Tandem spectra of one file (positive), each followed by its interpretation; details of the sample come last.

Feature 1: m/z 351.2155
msms = [(93.070,0.05,"C7H9+"),(99.045,0.13,"C5H7O2+"),(107.086,0.05,"C8H11+"),(121.101,0.05),(183.101,0.10),(209.117,0.04),(293.175,0.10),(315.196,0.09),(333.208,0.15,"C18H30NaO4+ loss of H2O"),(351.215,1.00,"precursor")]
-> C18H32NaO5+; most likely C18H32O5 as [M+Na]+. No structure assigned. Likely class: Fatty Acyls. Another ion of the same compound would help confirm this. Confidence 0.92. Observed at 155 s.

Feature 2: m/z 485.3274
msms = [(81.071,0.15,"C6H9+"),(95.086,0.26,"C7H11+"),(107.086,0.20,"C8H11+"),(109.102,0.27,"C8H13+"),(119.086,0.17,"C9H11+"),(159.117,0.10,"C12H15+"),(382.715,0.13),(449.309,0.16,"C30H41O3+ loss of 2 H2O"),(467.320,0.34,"C30H43O4+ loss of H2O"),(485.333,1.00,"precursor")]
-> The ion is C30H45O5+. Confidence 1.00. Observed at 223 s.

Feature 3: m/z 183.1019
msms = [(93.071,0.36,"C7H9+ loss of C3H6O3"),(95.086,0.35,"C7H11+ loss of C3H4O3"),(97.065,0.52,"C6H9O+ loss of C4H6O2"),(99.045,0.50,"C5H7O2+ loss of C5H8O"),(113.964,0.51),(123.081,0.52,"C8H11O+ loss of C2H4O2"),(125.060,1.00,"C7H9O2+ loss of C3H6O"),(137.096,0.49,"C9H13O+ loss of CH2O2"),(165.091,0.67,"C10H13O2+ loss of H2O"),(183.103,0.41,"precursor")]
-> The ion is C10H15O3+. Confidence 1.00. Observed at 60 s.

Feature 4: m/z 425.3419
msms = [(81.071,0.26,"C6H9+"),(95.086,0.46,"C7H11+"),(137.133,0.30,"C10H17+"),(227.179,0.23,"C17H23+"),(229.196,0.26,"C17H25+"),(241.195,0.30,"C18H25+"),(273.185,0.28,"C18H25O2+"),(287.201,0.33,"C19H27O2+"),(379.334,0.22,"C28H43+ loss of CH2O2"),(425.343,1.00,"precursor")]
-> The ion is C29H45O2+. Confidence 0.99. Observed at 251 s.

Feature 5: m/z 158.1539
msms = [(57.071,0.09,"C4H9+"),(79.022,0.11),(80.021,0.03),(80.025,0.08),(88.076,0.02,"C4H10NO+ loss of C5H10"),(102.092,0.37,"C5H12NO+ loss of C4H8"),(106.992,0.02),(116.005,0.01),(125.003,0.05),(158.154,1.00,"precursor")]
-> C9H20NO+; most likely C9H19NO as [M+H]+. No structure assigned. Confidence 0.91. Observed at 177 s.

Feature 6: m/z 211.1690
msms = [(81.070,0.18,"C6H9+"),(95.086,0.33,"C7H11+"),(107.086,0.20,"C8H11+"),(109.101,1.00,"C8H13+"),(119.086,0.25),(133.101,0.22,"C10H13+ loss of C3H10O2"),(135.117,0.86,"C10H15+ loss of C3H8O2"),(137.096,0.19,"C9H13O+ loss of C4H10O"),(175.148,0.29,"C13H19+ loss of 2 H2O"),(193.158,0.26,"C13H21O+ loss of H2O")]
-> C13H23O2+; most likely C13H22O2 as [M+H]+. No structure assigned. Confidence 0.83. Observed at 134 s.

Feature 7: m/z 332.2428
msms = [(93.070,0.08,"C7H9+"),(123.081,0.09,"C8H11O+"),(125.096,0.09,"C8H13O+"),(133.101,0.09,"C10H13+"),(151.112,0.10,"C10H15O+"),(169.122,0.23,"C10H17O2+"),(175.111,0.11,"C12H15O+"),(233.153,0.16,"C15H21O2+ loss of C2H13NO3"),(251.164,1.00,"C15H23O3+ loss of C2H11NO2"),(332.243,0.13,"precursor")]
-> C17H34NO5+; most likely C17H30O5 as [M+NH4]+. No structure assigned. Confidence 0.81. Observed at 106 s.

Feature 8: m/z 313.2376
msms = [(67.055,0.68,"C5H7+"),(69.071,0.67,"C5H9+"),(81.071,0.98,"C6H9+"),(95.086,1.00,"C7H11+"),(97.102,0.56,"C7H13+"),(109.102,0.59,"C8H13+"),(121.102,0.66),(135.117,0.59,"C10H15+"),(235.206,0.85),(295.227,0.95,"C18H31O3+ loss of H2O")]
-> Level 3: related to FA 18:2;O, with +O (+15.9949 Da). Ion C18H33O4+, neutral C18H32O4. Most simply an extra oxygen (hydroxylated or oxidized form), position undetermined. The formula is firmer than the structure. Observed at 220 s.

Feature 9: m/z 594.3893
msms = [(58.066,0.26,"C3H8N+"),(86.097,0.12,"C5H12N+"),(114.056,0.29,"C5H8NO2+"),(157.097,0.34,"C7H13N2O2+"),(175.109,0.11,"C7H15N2O3+"),(194.118,0.77,"C11H16NO2+"),(271.165,0.11),(453.308,0.55,"C23H41N4O5+"),(481.302,0.25,"C24H41N4O6+"),(594.388,1.00,"precursor")]
-> C30H52N5O7+; most likely C30H51N5O7 as [M+H]+. No structure assigned. Likely class: Peptidomimetics. Confidence 0.98. Observed at 211 s.
Possible structures for C30H51N5O7 [M+H]+ (probability): 30% Destruxin B, CCC(C)C1N=C(O)C2CCCN2C(=O)C(CC(C)C)OC(=O)CCN=C(O)C(C)N(C)C(=O)C(C(C)C)N(C)C1=O; 5% Bursaphelocide-B, CCC(C)C1N=C(O)C2CCCN2C(=O)C(C(C)CC)OC(=O)CCN=C(O)C(C)N(C)C(=O)C(C(C)C)N(C)C1=O; 3% CCC(C)C1OC(=O)CCNC(=O)C(C)N(C)C(=O)C(C(C)C)N(C)C(=O)C(CC(C)C)NC(=O)C2CCCN2C1=O; 62% other

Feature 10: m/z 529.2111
msms = [(105.034,0.14,"C7H5O+ benzoyl"),(117.070,0.15,"C9H9+"),(122.061,0.06,"C7H8NO+"),(238.123,0.25),(260.105,0.11,"C16H15NNaO+"),(292.095,0.68,"C16H15NNaO3+"),(529.211,1.00,"precursor")]
-> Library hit: Asperphenamate; C32H30N2O4; [M+Na]+; O=C(NC(COC(=O)C(Cc1ccccc1)NC(=O)c1ccccc1)Cc1ccccc1)c1ccccc1. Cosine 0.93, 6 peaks. Observed at 256 s.

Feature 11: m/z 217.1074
msms = [(83.050,0.24,"C5H7O+"),(89.060,0.17,"C4H9O2+"),(101.060,0.21,"C5H9O2+"),(111.045,0.83,"C6H7O2+"),(129.055,0.14,"C6H9O3+ loss of C4H8O2"),(155.070,1.00,"C8H11O3+ loss of C2H6O2"),(157.011,0.23),(173.081,0.97,"C8H13O4+ loss of C2H4O"),(199.097,0.12,"C10H15O4+ loss of H2O"),(217.107,0.80,"precursor")]
-> The ion is C10H17O5+. Confidence 0.99. Observed at 89 s.

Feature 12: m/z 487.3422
msms = [(95.086,0.11,"C7H11+"),(109.101,0.05,"C8H13+"),(119.086,0.11,"C9H11+"),(121.101,0.12),(133.101,0.05,"C10H13+"),(135.117,0.06,"C10H15+"),(187.149,0.09,"C14H19+"),(382.657,0.07),(382.701,0.09),(487.343,1.00,"precursor")]
-> C30H47O5+; most likely C30H46O5 as [M+H]+. No structure assigned. Confidence 0.82. Observed at 176 s.

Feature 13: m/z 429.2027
msms = [(130.065,0.09,"C9H8N+"),(134.097,0.07,"C9H12N+"),(146.060,0.10,"C9H8NO+"),(148.039,0.21,"C8H6NO2+"),(176.071,0.09,"C10H10NO2+"),(194.118,0.06,"C11H16NO2+"),(206.118,0.12,"C12H16NO2+"),(266.139,0.22,"C14H20NO4+"),(369.182,0.09,"C21H25N2O4+ loss of C2H4O2"),(429.202,1.00,"precursor")]
-> C23H29N2O6+; most likely C23H28N2O6 as [M+H]+. No structure assigned. Confidence 0.94. Observed at 87 s.

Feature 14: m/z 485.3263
msms = [(93.070,0.19,"C7H9+"),(95.086,0.24,"C7H11+"),(107.086,0.24,"C8H11+"),(109.101,0.22,"C8H13+"),(119.086,0.24,"C9H11+"),(121.101,0.22),(439.321,0.25,"C29H43O3+ loss of CH2O2"),(449.305,0.28),(467.320,0.43,"C30H43O4+ loss of H2O"),(485.329,1.00,"precursor")]
-> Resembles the [M+H-H2O]+ spectrum of enoxolone (CC1(C(=O)O)CCC2(C)CCC3(C)C(=CC(=O)C4C5(C)CCC(O)C(C)(C)C5CCC43C)C2C1, m/z 453.3363); the precursor differs by +O2. Ion formula C30H45O5+. The formula is firmer than the structure. Observed at 249 s.

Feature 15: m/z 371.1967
msms = [(132.081,0.04,"C9H10N+"),(144.081,0.04,"C10H10N+"),(160.076,0.19,"C10H10NO+"),(184.099,0.04,"C9H14NO3+"),(210.113,0.04,"C11H16NO3+"),(212.128,0.04,"C11H18NO3+"),(353.186,0.58,"C21H25N2O3+ loss of H2O"),(354.194,0.22),(371.196,1.00,"precursor")]
-> C21H27N2O4+; most likely C21H26N2O4 as [M+H]+. No structure assigned. Confidence 0.99. Observed at 111 s.
Possible structures for C21H26N2O4 [M+H]+ (probability): 27% COC(=O)C1C(O)CCC2CN3CCC4(O)C(=Nc5ccccc54)C3CC21; 9% COC(=O)C1C(O)CCC2CN3CCc4c(n(O)c5ccccc45)C3CC21; 4% Yohimbine beta-N-oxide, COC(=O)C1C(O)CCC2C[N+]3([O-])CCc4c([nH]c5ccccc45)C3CC21; 60% other

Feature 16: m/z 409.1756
msms = [(271.122,0.04,"C19H15N2+"),(272.130,0.15,"C16H18NO3+"),(273.138,0.05,"C19H17N2+"),(317.128,0.03,"C20H17N2O2+ loss of C3H8O3"),(331.144,0.22,"C21H19N2O2+ loss of C2H6O3"),(349.154,0.21,"C21H21N2O3+ loss of C2H4O2"),(391.164,0.11,"C23H23N2O4+ loss of H2O"),(391.209,0.02),(400.162,0.01),(409.174,1.00,"precursor")]
-> C23H25N2O5+; most likely C23H24N2O5 as [M+H]+. No structure assigned. Confidence 0.95. Observed at 109 s.

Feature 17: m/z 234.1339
msms = [(83.050,0.05,"C5H7O+"),(89.060,0.07,"C4H9O2+"),(101.060,0.05,"C5H9O2+"),(111.045,0.25,"C6H7O2+"),(129.055,0.07,"C6H9O3+"),(155.070,0.34,"C8H11O3+ loss of C2H9NO2"),(173.081,0.46,"C8H13O4+ loss of C2H7NO"),(199.097,0.07,"C10H15O4+ loss of H2O + NH3"),(217.107,1.00,"C10H17O5+ loss of NH3")]
-> The ion is C10H20NO5+. Confidence 1.00. Observed at 89 s.

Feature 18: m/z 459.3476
msms = [(69.071,0.11,"C5H9+"),(81.071,0.10,"C6H9+"),(95.086,0.15,"C7H11+"),(109.102,0.12,"C8H13+"),(121.102,0.10),(123.117,0.10,"C9H15+"),(263.164,0.13),(423.325,0.13,"C29H43O2+ loss of 2 H2O"),(441.335,0.28,"C29H45O3+ loss of H2O"),(459.348,1.00,"precursor")]
-> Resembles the [M+H-H2O]+ spectrum of cholestan-6-oxo-3,5-diol (LMST01010126) (CC(C)CCCC(C)C1CCC2C3CC(=O)C4(O)CC(O)CCC4(C)C3CCC12C, m/z 401.3414); the precursor differs by +C2H2O2. That gives C29H47O4+. The link is tentative. Observed at 255 s.

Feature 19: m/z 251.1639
msms = [(85.065,0.35,"C5H9O+"),(93.070,0.51,"C7H9+"),(111.081,0.40,"C7H11O+"),(123.081,0.45,"C8H11O+"),(125.096,0.40,"C8H13O+"),(133.101,0.46,"C10H13+"),(151.112,0.37,"C10H15O+"),(169.122,0.91,"C10H17O2+ loss of C5H6O"),(233.153,0.32,"C15H21O2+ loss of H2O"),(251.164,1.00,"precursor")]
-> The ion is C15H23O3+. Confidence 1.00. Observed at 106 s.

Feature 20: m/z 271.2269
msms = [(69.071,1.00,"C5H9+"),(81.071,0.67,"C6H9+"),(83.086,0.75,"C6H11+"),(95.086,0.72,"C7H11+"),(97.102,0.79,"C7H13+"),(109.102,0.41,"C8H13+"),(121.101,0.41),(135.117,0.40,"C10H15+"),(217.195,0.46),(235.206,0.40,"C16H27O+ loss of 2 H2O")]
-> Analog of FA 16:1; mass difference +15.9949, +O. So [M+H]+ of C16H30O3. Reads as an extra oxygen (hydroxylated or oxidized form). Treat the relationship as a lead only. Observed at 171 s.

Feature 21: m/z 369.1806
msms = [(132.081,0.07,"C9H10N+"),(144.081,0.07,"C10H10N+"),(160.076,0.25,"C10H10NO+"),(169.076,0.03,"C11H9N2+"),(182.084,0.04),(210.112,0.04,"C11H16NO3+"),(324.159,0.03,"C20H22NO3+ loss of CH3NO"),(351.170,0.32,"C21H23N2O3+ loss of H2O"),(352.177,0.13),(369.180,1.00,"precursor")]
-> C21H25N2O4+; most likely C21H24N2O4 as [M+H]+. No structure assigned. Confidence 0.98. Observed at 106 s.

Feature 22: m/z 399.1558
msms = [(225.065,0.08,"C13H9N2O2+"),(303.113,0.44,"C19H15N2O2+ loss of C2H8O4"),(305.129,0.07,"C19H17N2O2+ loss of C2H6O4"),(321.123,0.34,"C19H17N2O3+ loss of C2H6O3"),(331.107,0.12,"C20H15N2O3+ loss of CH8O3"),(339.134,0.10,"C19H19N2O4+ loss of C2H4O2"),(349.118,0.17,"C20H17N2O4+ loss of CH6O2"),(367.129,0.27,"C20H19N2O5+ loss of CH4O"),(381.144,0.13,"C21H21N2O5+ loss of H2O"),(399.155,1.00,"precursor")]
-> C21H23N2O6+; most likely C21H22N2O6 as [M+H]+. No structure assigned. Confidence 0.97. Observed at 79 s.

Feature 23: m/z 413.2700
msms = [(93.071,0.31,"C7H9+"),(95.086,0.24,"C7H11+"),(107.086,0.25,"C8H11+"),(119.086,0.22,"C9H11+"),(133.102,0.39,"C10H13+"),(161.097,0.52,"C11H13O+"),(175.148,0.34,"C13H19+"),(287.202,0.28,"C19H27O2+"),(395.257,0.85,"C26H35O3+ loss of H2O"),(413.266,1.00,"precursor")]
-> Tentative composition C26H37O4+. Confidence 0.89. Observed at 243 s.

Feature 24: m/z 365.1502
msms = [(305.129,0.92,"C19H17N2O2+ loss of C2H4O2"),(333.124,0.11,"C20H17N2O3+ loss of CH4O"),(365.150,1.00,"precursor")]
-> C21H21N2O4+; most likely C21H20N2O4 as [M+H]+. No structure assigned. Confidence 0.96. Observed at 77 s.
Possible structures for C21H20N2O4 [M+H]+ (probability): 10% CCC(O)(C(=O)OC)c1cc2n(c(=O)c1C)Cc1cc3ccccc3nc1-2; 5% CCC1(O)c2cc3n(c(=O)c2COC1OC)Cc1cc2ccccc2nc1-3; 85% other

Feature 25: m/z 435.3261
msms = [(81.070,0.13,"C6H9+"),(95.086,0.36,"C7H11+"),(109.101,0.14,"C8H13+"),(147.044,0.21,"C9H7O2+"),(223.148,0.16,"C17H19+"),(297.185,0.15,"C20H25O2+"),(311.200,0.31,"C21H27O2+"),(319.242,0.13,"C24H31+"),(389.320,0.39,"C29H41+ loss of CH2O2"),(435.326,1.00,"precursor")]
-> The ion is C30H43O2+. Confidence 0.95. Observed at 241 s.

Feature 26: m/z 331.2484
msms = [(81.071,0.41,"C6H9+"),(95.086,0.45,"C7H11+"),(97.102,0.27,"C7H13+"),(109.102,0.30,"C8H13+"),(121.102,0.37),(135.117,0.38,"C10H15+"),(217.195,0.27,"C16H25+"),(235.206,0.53,"C16H27O+ loss of C2H8O4"),(253.216,0.38,"C16H29O2+ loss of C2H6O3"),(295.227,1.00,"C18H31O3+ loss of 2 H2O")]
-> C18H35O5+; most likely C18H34O5 as [M+H]+. No structure assigned. Confidence 0.99. Observed at 220 s.

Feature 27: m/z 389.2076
msms = [(132.081,0.08,"C9H10N+"),(160.076,0.23,"C10H10NO+"),(212.128,0.09,"C11H18NO3+"),(224.128,0.05,"C12H18NO3+"),(236.128,0.04,"C13H18NO3+"),(254.139,0.30,"C13H20NO4+"),(296.149,0.07,"C15H22NO5+ loss of C6H7N"),(353.185,0.04,"C21H25N2O3+ loss of 2 H2O"),(371.197,0.39,"C21H27N2O4+ loss of H2O"),(389.207,1.00,"precursor")]
-> C21H29N2O5+; most likely C21H28N2O5 as [M+H]+. No structure assigned. Likely class: Yohimbine alkaloids. Confidence 0.98. Observed at 50 s.
Possible structures for C21H28N2O5 [M+H]+ (probability): 13% COC(=O)C1C(O)CCC2CN3CC(O)C4(Nc5ccccc5C4O)C3CC21 (in silico); 5% CCC1CN(CCC(=O)c2ccccc2N)C(=O)CC1C(=COC)C(=O)OC; 82% other

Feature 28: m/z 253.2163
msms = [(69.071,1.00,"C5H9+"),(81.071,0.75,"C6H9+"),(83.086,0.81,"C6H11+"),(95.086,0.73,"C7H11+"),(97.102,0.74,"C7H13+"),(121.101,0.50),(135.117,0.48,"C10H15+"),(217.195,0.55,"C16H25+ loss of 2 H2O"),(235.205,0.40,"C16H27O+ loss of H2O"),(253.216,0.45,"precursor")]
-> The ion is C16H29O2+. Confidence 1.00. Observed at 170 s.

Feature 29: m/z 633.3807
msms = [(95.086,0.19,"C7H11+"),(107.086,0.14,"C8H11+"),(119.086,0.11,"C9H11+"),(147.044,0.15,"C9H7O2+"),(149.133,0.11,"C11H17+"),(269.191,0.13,"C19H25O+"),(405.315,0.15,"C29H41O+"),(423.327,0.35,"C29H43O2+"),(451.322,0.14,"C30H43O3+"),(469.332,1.00,"C30H45O4+")]
-> C39H53O7+; most likely C39H52O7 as [M+H]+. No structure assigned. Confidence 0.94. Observed at 244 s.

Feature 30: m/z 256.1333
msms = [(91.055,0.24,"C7H7+"),(105.034,1.00,"C7H5O+"),(117.070,0.37,"C9H9+"),(134.096,0.21,"C9H12N+"),(238.122,0.10,"C16H16NO+ loss of H2O"),(239.107,0.04,"C16H15O2+ loss of NH3"),(256.133,0.19,"precursor")]
-> C16H18NO2+; most likely C16H17NO2 as [M+H]+. No structure assigned. Confidence 1.00. Observed at 143 s.
Possible structures for C16H17NO2 [M+H]+ (probability): 34% N-Benzoyl-L-phenylalaninol, O=C(NC(CO)Cc1ccccc1)c1ccccc1; 66% other

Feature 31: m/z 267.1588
msms = [(99.045,0.15,"C5H7O2+"),(121.101,0.15),(125.060,0.16,"C7H9O2+"),(149.096,0.19,"C10H13O+"),(167.107,0.18,"C10H15O2+"),(189.127,0.14,"C13H17O+ loss of C2H6O3"),(191.106,0.18,"C12H15O2+ loss of C3H8O2"),(209.117,1.00,"C12H17O3+ loss of C3H6O"),(249.148,0.40,"C15H21O3+ loss of H2O"),(267.158,0.54,"precursor")]
-> The ion is C15H23O4+. Confidence 1.00. Observed at 107 s.

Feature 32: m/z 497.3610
msms = [(95.086,0.10,"C7H11+"),(107.086,0.07,"C8H11+"),(109.102,0.06,"C8H13+"),(119.086,0.05,"C9H11+"),(133.101,0.06,"C10H13+"),(147.117,0.07,"C11H15+"),(159.117,0.10,"C12H15+"),(419.332,0.09,"C30H43O+ loss of C2H6O3"),(437.342,0.28,"C30H45O2+ loss of C2H4O2"),(497.365,1.00,"precursor")]
-> The ion is C32H49O4+. Confidence 1.00. Observed at 247 s.

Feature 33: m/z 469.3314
msms = [(81.071,0.22,"C6H9+"),(95.086,0.38,"C7H11+"),(107.086,0.30,"C8H11+"),(109.102,0.23,"C8H13+"),(119.086,0.20,"C9H11+"),(145.101,0.21,"C11H13+"),(423.326,0.22,"C29H43O2+ loss of CH2O2"),(433.310,0.21,"C30H41O2+ loss of 2 H2O"),(451.323,0.41,"C30H43O3+ loss of H2O"),(469.336,1.00,"precursor")]
-> The ion is C30H45O4+. Confidence 1.00. Co-elutes with scan 29, which gives this ion as a fragment: possibly formed in the source. Observed at 247 s.

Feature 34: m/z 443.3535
msms = [(95.087,0.51,"C7H11+"),(107.087,0.46,"C8H11+"),(119.086,0.56,"C9H11+"),(135.118,0.46,"C10H15+"),(161.133,0.35,"C12H17+"),(163.149,0.44,"C12H19+"),(189.165,0.44,"C14H21+"),(235.170,0.64),(397.350,0.50,"C28H45O+ loss of CH2O2"),(425.346,1.00,"C29H45O2+ loss of H2O")]
-> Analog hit: Ursolic acid | CC1CCC2(C(=O)O)CCC3(C)C(=CCC4C5(C)CCC(O)C(C)(C)C5CCC43C)C2C1C | [M+H]+ | delta -14.0157 | -CH2. Likely C29H46O3, observed as [M+H]+. Likely change: one CH2 fewer (demethylated form or lower homolog). The scaffold is a hypothesis. Observed at 252 s.

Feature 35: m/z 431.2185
msms = [(132.081,0.07,"C9H10N+"),(144.081,0.08,"C10H10N+"),(160.076,0.31,"C10H10NO+"),(194.118,0.06,"C11H16NO2+"),(236.128,0.12,"C13H18NO3+"),(254.138,0.05,"C13H20NO4+"),(296.149,0.41,"C15H22NO5+"),(338.160,0.05,"C17H24NO6+ loss of C6H7N"),(413.207,0.36,"C23H29N2O5+ loss of H2O"),(431.218,1.00,"precursor")]
-> C23H31N2O6+; most likely C23H30N2O6 as [M+H]+. No structure assigned. Confidence 0.95. Observed at 65 s.

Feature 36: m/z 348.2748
msms = [(81.071,0.27,"C6H9+"),(95.086,0.32,"C7H11+"),(97.102,0.20,"C7H13+"),(121.102,0.30),(135.117,0.26,"C10H15+"),(217.196,0.22,"C16H25+"),(235.206,0.47,"C16H27O+"),(253.217,0.30,"C16H29O2+ loss of C2H9NO3"),(295.228,1.00,"C18H31O3+ loss of 2 H2O + NH3"),(313.238,0.47,"C18H33O4+ loss of H2O + NH3")]
-> C18H38NO5+; most likely C18H34O5 as [M+NH4]+. No structure assigned. Confidence 0.99. Observed at 220 s.

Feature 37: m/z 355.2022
msms = [(144.081,0.69,"C10H10N+"),(212.128,0.22,"C11H18NO3+"),(224.128,0.04,"C12H18NO3+"),(355.202,1.00,"precursor")]
-> Yohimbine, C21H26N2O3, [M+H]+, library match (level 2). SMILES COC(=O)C1C(O)CCC2CN3CCc4c([nH]c5ccccc45)C3CC21. Observed at 95 s.

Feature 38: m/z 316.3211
msms = [(57.071,0.08,"C4H9+"),(70.066,0.05),(71.086,0.07,"C5H11+"),(85.102,0.04,"C6H13+"),(88.076,0.16),(106.087,0.26),(316.321,1.00,"precursor")]
-> The ion is C19H42NO2+. Confidence 1.00. Observed at 240 s.

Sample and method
Organism: Tabernaemontana crassa
MS platform: Q Exactive
Preparation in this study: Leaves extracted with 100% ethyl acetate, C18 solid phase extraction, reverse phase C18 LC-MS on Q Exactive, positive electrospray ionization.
Extract: ethyl acetate (100%)
Material: leaves
Method: Q Exactive, reverse phase C18, ESI positive
Data set: sdiv ecometabolomics toydataset
Repository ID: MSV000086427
